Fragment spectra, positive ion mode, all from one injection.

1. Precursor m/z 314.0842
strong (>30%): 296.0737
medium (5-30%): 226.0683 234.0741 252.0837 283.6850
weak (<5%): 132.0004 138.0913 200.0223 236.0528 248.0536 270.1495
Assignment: Likely formula C11H17NO8 ([M+Na]+, ion C11H17NNaO8+). Estimated probability 0.93. Retention 1.0 min.
Structure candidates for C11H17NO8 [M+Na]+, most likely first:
  0.44 5-N-Acetyl-2-deoxy-2,3-didehydro-neuraminic acid, CC(=O)NC1C(O)C=C(C(=O)O)OC1C(O)C(O)CO
  0.07 CC(=O)NC1C2CC(O)(OC1C(O)C(O)CO)C(=O)O2
  0.06 CC(=O)NC(C1C=C(O)C(=O)O1)C(O)C(O)C(O)CO
  0.05 CC(=O)NC1C(O)CC2(OC2=O)OC1C(O)C(O)CO
  0.38 other
Peak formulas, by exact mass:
  m/z 138.0913 C8H12NO+
  m/z 226.0683 C8H13NNaO5+ loss of C3H4O3
  m/z 252.0837 C10H15NNaO5+ loss of CH2O3
  m/z 296.0737 C11H15NNaO7+ loss of H2O

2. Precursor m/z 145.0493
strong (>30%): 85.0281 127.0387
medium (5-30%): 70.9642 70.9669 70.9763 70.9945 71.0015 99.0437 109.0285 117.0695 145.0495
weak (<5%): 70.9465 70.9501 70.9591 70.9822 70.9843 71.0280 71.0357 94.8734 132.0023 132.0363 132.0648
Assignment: Ion formula C6H9O4+; adduct and structure open. Estimated probability 1.00. Retention 1.4 min.
Peak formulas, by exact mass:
  m/z 85.0281 C4H5O2+ loss of C2H4O2
  m/z 99.0437 C5H7O2+ loss of CH2O2
  m/z 109.0285 C6H5O2+ loss of 2 H2O
  m/z 127.0387 C6H7O3+ loss of H2O
  m/z 145.0495 precursor

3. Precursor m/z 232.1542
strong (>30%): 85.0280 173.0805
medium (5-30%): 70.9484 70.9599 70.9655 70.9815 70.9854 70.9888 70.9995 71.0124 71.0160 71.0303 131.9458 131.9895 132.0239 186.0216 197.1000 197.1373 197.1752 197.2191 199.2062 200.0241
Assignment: Ion formula C11H22NO4+; adduct and structure open. Estimated probability 1.00. Retention 2.9 min.
Peak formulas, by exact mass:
  m/z 71.0124 C3H3O2+
  m/z 85.0280 C4H5O2+
  m/z 173.0805 C8H13O4+ loss of C3H9N

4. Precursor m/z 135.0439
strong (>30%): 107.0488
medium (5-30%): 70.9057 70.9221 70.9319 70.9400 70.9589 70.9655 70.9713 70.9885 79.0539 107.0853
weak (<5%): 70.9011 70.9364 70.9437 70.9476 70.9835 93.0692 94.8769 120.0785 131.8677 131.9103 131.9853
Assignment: Ion formula C8H7O2+; adduct and structure open. Estimated probability 0.99. Retention 4.0 min.
Peak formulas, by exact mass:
  m/z 79.0539 C6H7+ loss of C2O2
  m/z 107.0488 C7H7O+ loss of CO

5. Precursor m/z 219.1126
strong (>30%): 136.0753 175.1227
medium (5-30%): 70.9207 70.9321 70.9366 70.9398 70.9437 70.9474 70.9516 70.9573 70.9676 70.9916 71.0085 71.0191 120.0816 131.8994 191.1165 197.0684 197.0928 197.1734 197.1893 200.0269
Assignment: Likely formula C12H14N2O2 ([M+H]+, ion C12H15N2O2+). Estimated probability 0.91. Retention 4.9 min.
Peak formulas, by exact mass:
  m/z 136.0753 C8H10NO+ loss of C4H5NO
  m/z 175.1227 C11H15N2+ loss of CO2
  m/z 191.1165 C11H15N2O+ loss of CO

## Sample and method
Species: Homo sapiens
Acquired on: LTQ Orbitrap
Treatment: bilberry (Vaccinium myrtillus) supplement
Material: urine
Method: positive ionization, DDA, LTQ Orbitrap
Time: 48 h
Data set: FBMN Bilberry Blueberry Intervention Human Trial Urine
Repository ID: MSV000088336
